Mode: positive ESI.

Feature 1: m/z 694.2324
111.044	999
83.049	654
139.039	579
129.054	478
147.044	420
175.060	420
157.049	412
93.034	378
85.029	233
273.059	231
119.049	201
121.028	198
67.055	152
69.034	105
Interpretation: C32H40NO16+; most likely C32H36O16 as [M+NH4]+. No structure assigned. CE 27.5.
Peaks:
67.055 = C5H7+
69.034 = C4H5O+
83.049 = C5H7O+
85.029 = C4H5O2+
93.034 = C6H5O+
111.044 = C6H7O2+
119.049 = C8H7O+
121.028 = C7H5O2+
129.054 = C6H9O3+
139.039 = C7H7O3+
147.044 = C9H7O2+
157.049 = C7H9O4+
175.060 = C7H11O5+
273.059 = C11H13O8+

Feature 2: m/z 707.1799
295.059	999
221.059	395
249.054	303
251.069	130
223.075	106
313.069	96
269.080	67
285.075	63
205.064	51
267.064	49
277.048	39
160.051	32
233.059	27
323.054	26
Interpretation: Best ion formula, uncertain: C32H35O18+. CE 27.5.
Peaks:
205.064 = C15H9O+
221.059 = C15H9O2+
223.075 = C15H11O2+
249.054 = C16H9O3+
251.069 = C16H11O3+
267.064 = C16H11O4+
269.080 = C16H13O4+
285.075 = C16H13O5+
295.059 = C17H11O5+
313.069 = C17H13O6+
Ranked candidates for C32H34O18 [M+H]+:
O=C(OC1CC(O)(C(=O)O)CC(O)C1O)C1=Cc2cc(O)c(O)cc2C(c2ccc(O)c(O)c2)C1C(=O)OC1CC(O)(C(=O)O)CC(O)C1O: 0.18
O=C(C=Cc1ccc(O)c2c1C(C(=O)OC1CC(O)(C(=O)O)CC(O)C1O)C(c1ccc(O)c(O)c1)O2)OC1CC(O)(C(=O)O)CC(O)C1O: 0.03
something else: 0.79

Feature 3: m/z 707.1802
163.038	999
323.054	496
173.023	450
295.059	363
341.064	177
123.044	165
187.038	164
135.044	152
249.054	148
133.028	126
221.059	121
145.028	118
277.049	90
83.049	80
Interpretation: C32H35O18+ fits the precursor and fragments; [M+H]+ of C32H34O18. Structure not assigned. CE 27.5.
Peaks:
83.049 = C5H7O+
123.044 = C7H7O2+
133.028 = C8H5O2+
135.044 = C8H7O2+
145.028 = C9H5O2+
163.038 = C9H7O3+
187.038 = C11H7O3+
221.059 = C15H9O2+
249.054 = C16H9O3+
277.049 = C17H9O4+
295.059 = C17H11O5+
323.054 = C18H11O6+
341.064 = C18H13O7+

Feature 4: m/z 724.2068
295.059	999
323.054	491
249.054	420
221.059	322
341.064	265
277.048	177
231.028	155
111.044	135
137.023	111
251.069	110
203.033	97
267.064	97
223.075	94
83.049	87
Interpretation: C32H38NO18+; most likely C32H34O18 as [M+NH4]+. No structure assigned. CE 27.5.
Peaks:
83.049 = C5H7O+
111.044 = C6H7O2+
137.023 = C7H5O3+
203.033 = C11H7O4+
221.059 = C15H9O2+
223.075 = C15H11O2+
231.028 = C12H7O5+
249.054 = C16H9O3+
251.069 = C16H11O3+
267.064 = C16H11O4+
277.048 = C17H9O4+
295.059 = C17H11O5+
323.054 = C18H11O6+
341.064 = C18H13O7+
Ranked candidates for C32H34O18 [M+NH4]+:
O=C(OC1CC(O)(C(=O)O)CC(O)C1O)C1=Cc2cc(O)c(O)cc2C(c2ccc(O)c(O)c2)C1C(=O)OC1CC(O)(C(=O)O)CC(O)C1O: 0.13
O=C(C=Cc1ccc(O)c2c1C(C(=O)OC1CC(O)(C(=O)O)CC(O)C1O)C(c1ccc(O)c(O)c1)O2)OC1CC(O)(C(=O)O)CC(O)C1O: 0.06
O=C(C=Cc1cc(O)c2c(c1)C(C(=O)OC1CC(O)(C(=O)O)CC(O)C1O)C(c1ccc(O)c(O)c1)O2)OC1CC(O)(C(=O)O)CC(O)C1O: 0.05
something else: 0.76

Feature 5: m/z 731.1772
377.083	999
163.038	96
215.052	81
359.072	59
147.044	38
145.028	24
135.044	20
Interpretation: Composition C32H36NaO18+; not identified further. Class: Organooxygen compounds. CE 27.5.
Peaks:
163.038 = C9H7O3+
215.052 = C7H12NaO6+
359.072 = C16H16NaO8+
377.083 = C16H18NaO9+

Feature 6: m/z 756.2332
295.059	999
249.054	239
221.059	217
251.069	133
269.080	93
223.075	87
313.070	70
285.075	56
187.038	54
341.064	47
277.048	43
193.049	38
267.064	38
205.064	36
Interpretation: C33H42NO19+; most likely C33H38O19 as [M+NH4]+. No structure assigned. CE 27.5.
Peaks:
221.059 = C15H9O2+
223.075 = C15H11O2+
249.054 = C16H9O3+
251.069 = C16H11O3+
269.080 = C16H13O4+
285.075 = C16H13O5+
295.059 = C17H11O5+
313.070 = C17H13O6+
341.064 = C18H13O7+

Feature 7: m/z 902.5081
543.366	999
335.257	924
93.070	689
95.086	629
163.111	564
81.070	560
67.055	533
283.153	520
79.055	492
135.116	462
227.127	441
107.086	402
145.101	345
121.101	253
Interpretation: C45H76NO17+; most likely C45H72O17 as [M+NH4]+. No structure assigned. CE 27.5.
Peaks:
67.055 = C5H7+
79.055 = C6H7+
81.070 = C6H9+
93.070 = C7H9+
95.086 = C7H11+
107.086 = C8H11+
121.101 = C9H13+
135.116 = C10H15+
145.101 = C11H13+
163.111 = C11H15O+
227.127 = C12H19O4+
283.153 = C15H23O5+
335.257 = C21H35O3+
543.366 = C33H51O6+

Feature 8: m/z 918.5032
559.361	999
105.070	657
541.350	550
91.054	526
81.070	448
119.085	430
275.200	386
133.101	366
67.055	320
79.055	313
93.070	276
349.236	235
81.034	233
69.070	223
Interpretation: C45H76NO18+; most likely C45H72O18 as [M+NH4]+. No structure assigned. CE 27.5.
Peaks:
67.055 = C5H7+
69.070 = C5H9+
79.055 = C6H7+
81.034 = C5H5O+
81.070 = C6H9+
91.054 = C7H7+
93.070 = C7H9+
105.070 = C8H9+
119.085 = C9H11+
133.101 = C10H13+
275.200 = C18H27O2+
349.236 = C21H33O4+
541.350 = C33H49O6+
559.361 = C33H51O7+

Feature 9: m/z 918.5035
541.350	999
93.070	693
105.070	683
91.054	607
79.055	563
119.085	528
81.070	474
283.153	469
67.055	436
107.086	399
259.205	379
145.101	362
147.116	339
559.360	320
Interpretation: C45H76NO18+; most likely C45H72O18 as [M+NH4]+. No structure assigned. CE 27.5.
Peaks:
67.055 = C5H7+
79.055 = C6H7+
81.070 = C6H9+
91.054 = C7H7+
93.070 = C7H9+
105.070 = C8H9+
107.086 = C8H11+
119.085 = C9H11+
145.101 = C11H13+
147.116 = C11H15+
259.205 = C18H27O+
283.153 = C15H23O5+
541.350 = C33H49O6+
559.360 = C33H51O7+

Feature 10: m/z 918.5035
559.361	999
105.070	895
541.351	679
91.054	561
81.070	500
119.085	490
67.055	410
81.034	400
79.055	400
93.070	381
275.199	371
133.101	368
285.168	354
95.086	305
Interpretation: C45H76NO18+; most likely C45H72O18 as [M+NH4]+. No structure assigned. CE 27.5.
Peaks:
67.055 = C5H7+
79.055 = C6H7+
81.034 = C5H5O+
81.070 = C6H9+
91.054 = C7H7+
93.070 = C7H9+
95.086 = C7H11+
105.070 = C8H9+
119.085 = C9H11+
133.101 = C10H13+
541.351 = C33H49O6+
559.361 = C33H51O7+

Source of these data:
Study organism: Nerium oleander
Instrument: Q Exactive
Title: Reference metabolome of Nerium oleander, several tissues, redundant spectra removed
